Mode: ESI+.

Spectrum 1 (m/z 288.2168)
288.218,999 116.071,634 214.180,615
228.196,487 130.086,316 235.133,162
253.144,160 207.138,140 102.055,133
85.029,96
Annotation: Ion formula C15H30NO4+; adduct and structure open. Confidence 1.00. Retention time: 357 s.
Fragment ions: 85.029 = C4H5O2+; 102.055 = C4H8NO2+; 116.071 = C5H10NO2+; 130.086 = C6H12NO2+; 207.138 = C13H19O2+ (loss of C2H11NO2); 214.180 = C12H24NO2+ (loss of C3H6O2); 228.196 = C13H26NO2+ (loss of C2H4O2); 288.218 = precursor

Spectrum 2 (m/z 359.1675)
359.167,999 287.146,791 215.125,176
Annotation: C15H28NaO8+; most likely C15H28O8 as [M+Na]+. No structure assigned. Confidence 0.97. Retention time: 357 s.
Structure candidates for C15H28O8 [M+Na]+, most likely first: C=COCCOCCOCCOCCOCCOCCC(=O)O, p=19%; O=C(O)CCOCCOCCCCCOCCOCCC(=O)O (in silico), p=3%; none of these, p=78%
Fragment ions: 215.125 = C9H20NaO4+; 287.146 = C12H24NaO6+ (loss of C3H4O2); 359.167 = precursor

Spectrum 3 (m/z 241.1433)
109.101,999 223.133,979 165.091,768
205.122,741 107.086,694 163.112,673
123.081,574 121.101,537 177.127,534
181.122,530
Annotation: Ion formula C13H21O4+; adduct and structure open. Confidence 0.99. Retention time: 358 s.
Fragment ions: 107.086 = C8H11+; 109.101 = C8H13+; 121.101 = C9H13+; 123.081 = C8H11O+; 163.112 = C11H15O+ (loss of C2H6O3); 165.091 = C10H13O2+ (loss of C3H8O2); 177.127 = C12H17O+ (loss of CH2O2 + H2O); 181.122 = C11H17O2+ (loss of C2H4O2); 205.122 = C13H17O2+ (loss of 2 H2O); 223.133 = C13H19O3+ (loss of H2O)

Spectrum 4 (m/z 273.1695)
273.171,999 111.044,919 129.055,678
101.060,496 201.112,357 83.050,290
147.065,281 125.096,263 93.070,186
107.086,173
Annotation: Ion formula C14H25O5+; adduct and structure open. Confidence 0.99. Retention time: 359 s.
Fragment ions: 83.050 = C5H7O+; 93.070 = C7H9+; 101.060 = C5H9O2+; 107.086 = C8H11+; 111.044 = C6H7O2+; 125.096 = C8H13O+; 129.055 = C6H9O3+; 147.065 = C6H11O4+; 201.112 = C10H17O4+ (loss of C4H8O); 273.171 = precursor

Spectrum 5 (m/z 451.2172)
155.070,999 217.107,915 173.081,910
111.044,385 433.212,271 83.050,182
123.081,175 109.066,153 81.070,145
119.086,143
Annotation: Ion formula probably C20H35O11+. Another ion of the same compound would help confirm this. Confidence 0.87. Retention time: 359 s.
Fragment ions: 81.070 = C6H9+; 83.050 = C5H7O+; 109.066 = C7H9O+; 111.044 = C6H7O2+; 119.086 = C9H11+; 123.081 = C8H11O+; 155.070 = C8H11O3+; 173.081 = C8H13O4+; 217.107 = C10H17O5+

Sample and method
Source given for the study: environmental samples
Mass spectrometer: Q Exactive
Preparation in this study: Seawater (400 mL) solid phase extraction on PPL cartridges, eluted with 100% methanol; reverse phase C18 LC-MS/MS on Q Exactive.
Method: C18 reverse phase, Q Exactive
Setting: nearshore
Extract: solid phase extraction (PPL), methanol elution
Depth (m): 11
Material: seawater dissolved organic matter
Dataset: DOM samples from Aruba 2019
Repository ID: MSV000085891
